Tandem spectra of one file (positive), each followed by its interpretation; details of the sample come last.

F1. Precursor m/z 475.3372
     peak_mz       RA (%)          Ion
      55.055            5      C4H7+
      67.054            9      C5H7+
      82.065            6     C5H8N+
      84.081          100    C5H10N+
      95.085            5     C7H11+
     109.101            9     C8H13+
     126.091            5   C7H12NO+
     128.071           14  C6H10NO2+
     128.107            5   C7H14NO+
     130.086           32  C6H12NO2+
     139.112           12    C9H15O+
     147.113            9 C6H15N2O2+
     173.117            9   C9H17O3+
     189.123           12 C8H17N2O3+
     211.133            5  C12H19O3+
     271.201           15 C14H27N2O3+
     275.199            5
     293.211           23
     311.221           44  C18H31O4+
     343.221           18 C17H31N2O5+
     457.327            5 C24H45N2O6+
     475.338           29  precursor
Interpretation: Best ion formula, uncertain: C24H47N2O7+. Observed at 4.7 min.

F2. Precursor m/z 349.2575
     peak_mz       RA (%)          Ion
      55.054           27      C4H7+
      67.054           62      C5H7+
      69.070           22      C5H9+
      71.049           40     C4H7O+
      79.054           45      C6H7+
      81.070           82      C6H9+
      85.065           18     C5H9O+
      93.070           66      C7H9+
      95.085           57     C7H11+
      97.065           21     C6H9O+
     105.070           16      C8H9+
     107.086           41     C8H11+
     109.101           21     C8H13+
     119.085           18     C9H11+
     121.101           58     C9H13+
     131.086           19    C10H11+
     133.101           14
     135.117           53    C10H15+
     259.205           22
     277.216          100
     295.226           56  C18H31O3+
     313.237           19  C18H33O4+
Interpretation: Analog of FA 18:1;O2; mass difference +34.0055, +H2O2. Ion C18H37O6+, neutral C18H36O6. The scaffold is a hypothesis. Observed at 4.7 min.

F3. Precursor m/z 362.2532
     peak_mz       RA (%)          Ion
      55.054           31      C4H7+
      67.054           55      C5H7+
      69.070           46      C5H9+
      79.054           47      C6H7+
      81.070          100      C6H9+
      93.070           43      C7H9+
      95.049           32     C6H7O+
      95.085           27     C7H11+
     105.070           29      C8H9+
     107.085           26     C8H11+
     109.065           34     C7H9O+
     109.101           24     C8H13+
     119.085           29     C9H11+
     121.101           34     C9H13+
     123.080           25    C8H11O+
     125.096           30    C8H13O+
     137.096           60    C9H13O+
     147.117           27    C11H15+
     173.118           57   C9H17O3+
     273.185           32  C18H25O2+
     291.195           86  C18H27O3+
     309.205           83  C18H29O4+
Interpretation: Ion formula C18H36NO6+; adduct and structure open. Observed at 4.7 min.

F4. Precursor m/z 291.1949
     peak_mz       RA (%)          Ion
      55.054           22      C4H7+
      67.054           25      C5H7+
      79.054           28      C6H7+
      81.070           35      C6H9+
      93.070           24      C7H9+
      95.049           18     C6H7O+
      95.085           14     C7H11+
     105.070           20      C8H9+
     107.049           13     C7H7O+
     107.086           15     C8H11+
     109.065           20     C7H9O+
     117.070           11      C9H9+
     119.086           17     C9H11+
     121.065           14     C8H9O+
     131.085           17    C10H11+
     133.101           10    C10H13+
     135.080           13    C9H11O+
     145.101           11    C11H13+
     149.096           21   C10H13O+
     166.086           18
     273.184           32  C18H25O2+
     291.195          100  precursor
Interpretation: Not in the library, but it fragments like FA 18:4;O offset by -2.0157 = -H2. So [M+H]+ of C18H26O3. The formula is firmer than the structure. Possibly an in-source product of F3. Observed at 4.7 min.

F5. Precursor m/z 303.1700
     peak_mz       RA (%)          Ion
      67.054            3
      69.070            3
      79.054            3
      81.070            6      C6H9+
      93.070            6      C7H9+
      95.049            2
      95.085            5     C7H11+
      96.081            3
     105.070            3
     107.085            4     C8H11+
     109.101            4
     120.081            9    C8H10N+
     121.088            7
     121.101            3
     124.076           32   C7H10NO+
     130.065            4
     133.101            3
     138.091           10   C8H12NO+
     158.060            4
     180.102          100 C10H14NO2+
     257.128            4 C15H17N2O2+
     303.169           14  precursor
Interpretation: Ion formula C17H23N2O3+; adduct and structure open. Observed at 4.7 min.

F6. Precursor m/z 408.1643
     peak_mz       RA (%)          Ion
      81.070            5      C6H9+
      93.070            3
     100.076            9
     105.069            3
     106.065            3
     120.081            5
     197.079            3
     211.075            3
     239.070            6
     253.085           10
     271.096           32  C16H15O4+
     281.081           23  C17H13O4+
     282.088            5
     283.094            3
     285.112            6  C17H17O4+
     298.084            7
     300.232            3
     313.106           67  C18H17O5+
     328.226            5
     346.233            4
     355.117          100  C20H19O6+
     373.128           35  C20H21O7+
Interpretation: C20H26NO8+; most likely C20H22O8 as [M+NH4]+. No structure assigned. Observed at 4.7 min.
Chance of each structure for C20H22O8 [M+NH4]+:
COc1cc(CCC(=O)O)cc(-c2cc(CCC(=O)O)cc(OC)c2O)c1O: 0.19
not listed: 0.81

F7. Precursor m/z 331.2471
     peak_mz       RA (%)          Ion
      55.054           38      C4H7+
      67.054           49      C5H7+
      69.070           32      C5H9+
      79.054           35      C6H7+
      81.070           72      C6H9+
      83.085           30     C6H11+
      85.065           18
      91.054           30      C7H7+
      93.070           44      C7H9+
      95.085           41     C7H11+
      97.065           17     C6H9O+
     105.070           29      C8H9+
     107.085           41     C8H11+
     111.080           17
     119.085           17     C9H11+
     121.101           31     C9H13+
     133.101           27    C10H13+
     135.117           30    C10H15+
     147.117           19    C11H15+
     149.132           26    C11H17+
     277.216          100  C18H29O2+
     295.226           52  C18H31O3+
Interpretation: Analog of Lagochilin (CC1CCC2C(C)(CO)C(O)CCC2(C)C12CCC(CO)(CCO)O2); mass difference -26.0157, -C2H2. So [M+H]+ of C18H34O5. The scaffold is a hypothesis. Observed at 4.7 min.

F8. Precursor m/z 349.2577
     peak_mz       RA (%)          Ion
      55.054           26      C4H7+
      67.054           42      C5H7+
      69.070           24      C5H9+
      79.054           26      C6H7+
      81.070           55      C6H9+
      83.085           25     C6H11+
      93.070           41      C7H9+
      95.085           44     C7H11+
     105.070           18      C8H9+
     107.085           26     C8H11+
     109.101           20     C8H13+
     119.085           17     C9H11+
     121.101           30     C9H13+
     133.101           18    C10H13+
     135.117           25    C10H15+
     147.117           18    C11H15+
     149.132           16    C11H17+
     259.204           17   C18H27O+
     277.216          100  C18H29O2+
     285.184           25
     295.226           48  C18H31O3+
     303.194           15
Interpretation: C18H37O6+; most likely C18H36O6 as [M+H]+. No structure assigned. Observed at 4.7 min.
Chance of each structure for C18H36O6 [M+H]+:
9,10,12,13-Tetrahydroxyoctadecanoic acid, CCCCCC(O)C(O)CC(O)C(O)CCCCCCCC(=O)O: 0.19
O=C(O)CCCCCCCC(O)CCC(O)C(O)CCCCCO (in silico): 0.05
not listed: 0.76

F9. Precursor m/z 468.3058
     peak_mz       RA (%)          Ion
      55.054            4
      67.054            3
      68.049            1
      69.070            3
      71.086            3
      79.054            2
      81.070            3
      83.060            9    C4H7N2+
      93.044            5    C5H5N2+
      93.070            2
      95.060            8    C5H7N2+
      95.086            2
      97.101            2
     107.086            2
     109.101            1
     110.071          100    C5H8N3+
     111.056            2
     112.087            3
     156.077           38 C6H10N3O2+
     422.300            6 C23H40N3O4+
     450.295            1
     468.306           93  precursor
Interpretation: C24H42N3O6+; most likely C24H41N3O6 as [M+H]+. No structure assigned. Observed at 4.7 min.

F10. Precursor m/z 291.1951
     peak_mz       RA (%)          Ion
      55.054           17      C4H7+
      57.034           14     C3H5O+
      67.054           21      C5H7+
      69.070           14      C5H9+
      79.054           27      C6H7+
      81.070           40      C6H9+
      93.070           28      C7H9+
      95.049           15     C6H7O+
      95.085           14     C7H11+
     105.070           24      C8H9+
     107.086           20     C8H11+
     109.065           33     C7H9O+
     117.070           15      C9H9+
     119.085           25     C9H11+
     131.085           16    C10H11+
     135.080           25    C9H11O+
     145.101           14    C11H13+
     147.080           14   C10H11O+
     149.096           16   C10H13O+
     166.086           35
     273.184           47  C18H25O2+
     291.195          100  precursor
Interpretation: Ion formula C18H27O3+; adduct and structure open. May be an in-source fragment. Observed at 4.7 min.

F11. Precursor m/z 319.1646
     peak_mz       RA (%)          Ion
      79.054            3
      81.070            2
      93.070            3
     106.065           14     C7H8N+
     120.081            3
     124.076            6   C7H10NO+
     132.081            5    C9H10N+
     134.060           14    C8H8NO+
     135.068            7
     136.076            3
     138.091            2
     148.076          100   C9H10NO+
     149.083            3
     166.086           83  C9H12NO2+
     176.071            6 C10H10NO2+
     194.081           42 C10H12NO3+
     231.149            3
     273.159           20 C16H21N2O2+
     283.144            2
     291.169            8 C16H23N2O3+
     301.154           20 C17H21N2O3+
     319.165            8  precursor
Interpretation: C17H23N2O4+; most likely C17H22N2O4 as [M+H]+. No structure assigned. Observed at 4.7 min.

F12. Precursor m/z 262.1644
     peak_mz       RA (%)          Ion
      55.018            7     C3H3O+
      67.054           10      C5H7+
      71.049            5     C4H7O+
      81.070           18      C6H9+
      83.049            9     C5H7O+
      83.085            5     C6H11+
      93.070            5      C7H9+
     107.086            6     C8H11+
     109.101           13     C8H13+
     111.044           44    C6H7O2+
     111.080           10    C7H11O+
     119.085            6     C9H11+
     121.101            5     C9H13+
     135.117           10    C10H15+
     145.101            7    C11H13+
     153.127           12   C10H17O+
     163.112           24   C11H15O+
     181.122           41  C11H17O2+
     191.107           31  C12H15O2+
     209.117           14  C12H17O3+
     225.920            6
     227.127          100  C12H19O4+
Interpretation: C12H24NO5+; most likely C12H20O5 as [M+NH4]+. No structure assigned. Observed at 4.8 min.
Chance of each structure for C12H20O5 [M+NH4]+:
4-Oxododecanedioic acid, O=C(O)CCCCCCCC(=O)CCC(=O)O: 0.30
6-Oxododecanedioic acid, O=C(O)CCCCCC(=O)CCCCC(=O)O: 0.04
not listed: 0.66

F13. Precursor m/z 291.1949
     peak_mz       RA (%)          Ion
      55.054           17      C4H7+
      57.034           12
      67.054           22      C5H7+
      79.054           28      C6H7+
      81.070           34      C6H9+
      93.070           24      C7H9+
      95.086           17     C7H11+
     105.070           22      C8H9+
     107.085           16     C8H11+
     109.065           23     C7H9O+
     117.070           14      C9H9+
     119.085           19     C9H11+
     121.065           14     C8H9O+
     121.101           11     C9H13+
     131.085           12    C10H11+
     135.081           22    C9H11O+
     145.101           18    C11H13+
     147.080           12   C10H11O+
     149.096           15   C10H13O+
     166.086           11
     273.184           33  C18H25O2+
     291.195          100  precursor
Interpretation: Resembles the [M+H]+ spectrum of FA 18:4;O (m/z 293.2111); the precursor differs by -H2. Likely C18H26O3, observed as [M+H]+. Probably two fewer hydrogens (one more ring or double bond); the site is not known. The link is tentative. Observed at 4.8 min.

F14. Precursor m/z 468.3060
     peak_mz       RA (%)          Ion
      55.054            5      C4H7+
      67.054            6      C5H7+
      69.070            5      C5H9+
      79.054            3
      81.070            6      C6H9+
      83.060            9    C4H7N2+
      83.085            3
      84.080            2
      89.060            2
      93.045            6    C5H5N2+
      93.070            3
      95.060            7    C5H7N2+
      95.085            2
      97.101            4     C7H13+
     107.085            3
     109.101            6     C8H13+
     110.071           88    C5H8N3+
     112.087            3
     137.096            2
     156.077           29 C6H10N3O2+
     422.300            6 C23H40N3O4+
     468.306          100  precursor
Interpretation: C24H42N3O6+; most likely C24H41N3O6 as [M+H]+. No structure assigned. Observed at 4.8 min.

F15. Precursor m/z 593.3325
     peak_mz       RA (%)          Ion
      55.055            9      C4H7+
      81.070           10      C6H9+
      83.086            6     C6H11+
      96.081            5    C6H10N+
     108.081            4    C7H10N+
     124.076           10   C7H10NO+
     136.076            6   C8H10NO+
     137.079            5
     148.075            5   C9H10NO+
     164.070            9  C9H10NO2+
     166.086           24  C9H12NO2+
     178.087            4
     180.102           12 C10H14NO2+
     212.131            7 C14H16N2+•
     229.950            5
     285.160           15 C17H21N2O2+
     343.164           26 C19H23N2O4+
     344.170           35 C14H24N4O6+•
     345.180           65 C19H25N2O4+
     468.248           22 C26H34N3O5+
     470.266            9
     593.331          100  precursor
Interpretation: C33H45N4O6+; most likely C33H44N4O6 as [M+H]+. No structure assigned. Observed at 4.8 min.
Chance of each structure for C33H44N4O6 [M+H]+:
Urobilinogen, CCC1=C(C)C(Cc2[nH]c(Cc3[nH]c(CC4NC(=O)C(C)=C4CC)c(C)c3CCC(=O)O)c(CCC(=O)O)c2C)NC1=O: 0.52
CCC1=C(C)C(Cc2[nH]c(Cc3[nH]c(CC4NC(=O)C(CC)=C4C)c(C)c3CCC(=O)O)c(CCC(=O)O)c2C)NC1=O: 0.04
not listed: 0.44

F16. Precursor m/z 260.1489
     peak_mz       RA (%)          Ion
      55.055           10      C4H7+
      67.054           10      C5H7+
      79.054            9      C6H7+
      81.070           12      C6H9+
     105.070           46      C8H9+
     107.085           12     C8H11+
     109.101           41     C8H13+
     119.085          100     C9H11+
     133.101           61    C10H13+
     137.096           27    C9H13O+
     151.075           28   C9H11O2+
     155.107           10   C9H15O2+
     161.096           30   C11H13O+
     163.111           19   C11H15O+
     165.091           43  C10H13O2+
     179.106           50  C11H15O2+
     183.101           47  C10H15O3+
     189.090           20  C12H13O2+
     197.117           55  C11H17O3+
     207.101           25  C12H15O3+
     225.112           48  C12H17O4+
     243.123           30  C12H19O5+
Interpretation: Ion formula C12H22NO5+; adduct and structure open. Observed at 4.8 min.

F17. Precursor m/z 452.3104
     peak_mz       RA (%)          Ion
      67.054            4
      69.070            4      C5H9+
      79.054            2
      81.070            5      C6H9+
      83.060            9    C4H7N2+
      83.085            4
      84.081            7    C5H10N+
      93.045            4
      95.060            7    C5H7N2+
      95.085            6     C7H11+
      97.065            3
      99.081            2
     105.070            3
     107.085            3
     109.101            3
     110.071          100    C5H8N3+
     142.026            5
     156.077           39 C6H10N3O2+
     174.900            3
     336.652            3
     446.039            3
     452.311           71  precursor
Interpretation: Ion formula C24H42N3O5+; adduct and structure open. Observed at 4.8 min.

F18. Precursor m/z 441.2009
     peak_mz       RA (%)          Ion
      72.081            2
      89.038            6
      89.107            2
     117.033           22     C8H5O+
     134.036            1
     135.044            1
     145.028           59    C9H5O2+
     149.060            8    C9H9O2+
     177.054          100   C10H9O3+
     248.128            3 C14H18NO3+
     265.154           31 C14H21N2O3+
     291.133            3
     441.201            4  precursor
Interpretation: Level 3: C24H28N2O6 | [M+H]+ | Diferuloyl putrescine or isomer | C(=O)(C=Cc1ccc(O)c(OC)c1)NCCCCNC(=O)C=Cc1ccc(O)c(OC)c1. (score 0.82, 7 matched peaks). Observed at 4.8 min.

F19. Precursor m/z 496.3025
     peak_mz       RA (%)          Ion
      60.081            8    C3H10N+
      69.070            1
      70.065            1
      71.073            3
      86.096           37    C5H12N+
      91.069            3
      95.049            1
      98.984            2
     104.107           13   C5H14NO+
     105.069            1
     125.000           23   C2H6O4P+
     182.108            1
     184.073          100 C5H15NO4P+
     266.150            2
     351.414            1
     478.292            8 C23H45NO7P+
     496.302            4  precursor
Interpretation: [M+H]+ of PC 15:0, C23H46NO8P. Observed at 4.9 min.

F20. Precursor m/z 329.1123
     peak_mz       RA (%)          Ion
      55.018           11     C3H3O+
      67.054            9      C5H7+
      79.054           10      C6H7+
      81.070           14      C6H9+
      91.054           12      C7H7+
      93.070           10      C7H9+
      95.085           11     C7H11+
     107.085           11     C8H11+
     125.096           28
     213.066           10 C12H9N2O2+
     219.091           14  C15H11N2+
     221.070           11  C14H9N2O+
     237.102            9 C15H13N2O+
     251.080           22 C15H11N2O2+
     265.096           28 C16H13N2O2+
     275.081            9 C17H11N2O2+
     275.200           14
     283.107           27 C16H15N2O3+
     293.092           45 C17H13N2O3+
     293.211           16
     311.102          100 C17H15N2O4+
     329.112           27  precursor
Interpretation: C17H17N2O5+; most likely C17H16N2O5 as [M+H]+. No structure assigned. Observed at 4.9 min.
Chance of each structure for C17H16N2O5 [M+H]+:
O=C(O)c1cc2c([nH]c3ccccc32)c(C(=O)CCC(O)CO)n1 (in silico): 0.19
O=C(O)CCCC(O)c1nc(C(=O)O)cc2c1[nH]c1ccccc12 (in silico): 0.03
not listed: 0.78

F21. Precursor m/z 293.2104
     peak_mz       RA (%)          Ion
      55.054           19      C4H7+
      67.054           45      C5H7+
      69.070           27      C5H9+
      79.054           35      C6H7+
      81.070           72      C6H9+
      93.070           39      C7H9+
      95.049           41     C6H7O+
      95.085           38     C7H11+
     105.070           31      C8H9+
     107.085           27     C8H11+
     109.065           29     C7H9O+
     109.101           16     C8H13+
     119.085           26     C9H11+
     121.101           21     C9H13+
     123.080           17    C8H11O+
     131.086           15    C10H11+
     145.101           16    C11H13+
     149.096           15   C10H13O+
     163.111           16   C11H15O+
     257.190           16   C18H25O+
     275.200           66  C18H27O2+
     293.210          100  precursor
Interpretation: Ion formula C18H29O3+; adduct and structure open. Likely class: Fatty Acyls. Observed at 4.9 min.

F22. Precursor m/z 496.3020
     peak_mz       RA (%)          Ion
      60.081            7    C3H10N+
      71.073            3
      86.096           38    C5H12N+
      98.984            3
     104.107           28   C5H14NO+
     125.000           21   C2H6O4P+
     184.073          100 C5H15NO4P+
     478.292           10 C23H45NO7P+
     496.303            3  precursor
Interpretation: [M+H]+ of PC 15:0, C23H46NO8P. Observed at 4.9 min.

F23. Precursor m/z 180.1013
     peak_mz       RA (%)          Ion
      71.988            1
      72.937            2
      75.909            1
     106.065            2     C7H8N+
     106.856            2
     107.073            2
     110.096            4    C7H12N+
     120.081           27    C8H10N+
     120.089            4
     121.065            2     C8H9O+
     121.089           21   C8H11N+•
     134.096            7    C9H12N+
     136.112            4    C9H14N+
     138.091           16   C8H12NO+
     152.107            2   C9H14NO+
     162.091            6  C10H12NO+
     180.102          100  precursor
Interpretation: Ion formula C10H14NO2+; adduct and structure open. Likely class: Pyridines and derivatives. Observed at 4.9 min.

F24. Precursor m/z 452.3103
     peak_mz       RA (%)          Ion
      55.054            3
      67.054            2
      69.070            2
      71.085            2
      79.054            1
      81.070            4      C6H9+
      83.060           11    C4H7N2+
      91.054            1
      93.045            7    C5H5N2+
      93.070            2
      95.060           12    C5H7N2+
      95.085            3
      99.080            1
     105.070            1
     107.086            1
     110.071          100    C5H8N3+
     111.055            3
     112.087            6   C5H10N3+
     135.117            1
     156.077           21 C6H10N3O2+
     406.306           13 C23H40N3O3+
     452.311          100  precursor
Interpretation: C24H42N3O5+; most likely C24H41N3O5 as [M+H]+. No structure assigned. Observed at 5.1 min.
Chance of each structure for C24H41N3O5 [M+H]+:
O=C(O)CCCCCCCCCCCCCCCCC(=O)NC(Cc1cnc[nH]1)C(=O)O (in silico): 0.09
O=C(CCCCCCCC1OC1CCCCCCCCO)NC(Cc1cnc[nH]1)C(=O)O (in silico): 0.05
not listed: 0.86

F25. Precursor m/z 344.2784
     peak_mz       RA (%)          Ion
      55.054           25      C4H7+
      57.070           37      C4H9+
      60.045           10    C2H6NO+
      67.054           22      C5H7+
      69.070           17      C5H9+
      79.054           18      C6H7+
      80.049           10     C5H6N+
      81.070           17      C6H9+
      82.065           60     C5H8N+
      83.085           10     C6H11+
      91.054           14      C7H7+
      93.070           11      C7H9+
      94.065           18     C6H8N+
      95.085           11     C7H11+
      97.101           16     C7H13+
     107.085           13     C8H11+
     109.101           14     C8H13+
     110.060           11    C6H8NO+
     112.076           12   C6H10NO+
     119.086           10     C9H11+
     290.247           11  C19H32NO+
     308.258          100 C19H34NO2+
Interpretation: Ion formula C19H38NO4+; adduct and structure open. Observed at 5.1 min.

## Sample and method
Species: Mus musculus
MS platform: Q Exactive
Study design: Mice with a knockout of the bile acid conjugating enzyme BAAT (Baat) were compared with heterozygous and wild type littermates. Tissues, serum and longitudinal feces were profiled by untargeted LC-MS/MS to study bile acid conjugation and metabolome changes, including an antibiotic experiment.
This injection: extract: 70% methanol; material: cecum
Title: BAAT knockout mouse metabolome
Repository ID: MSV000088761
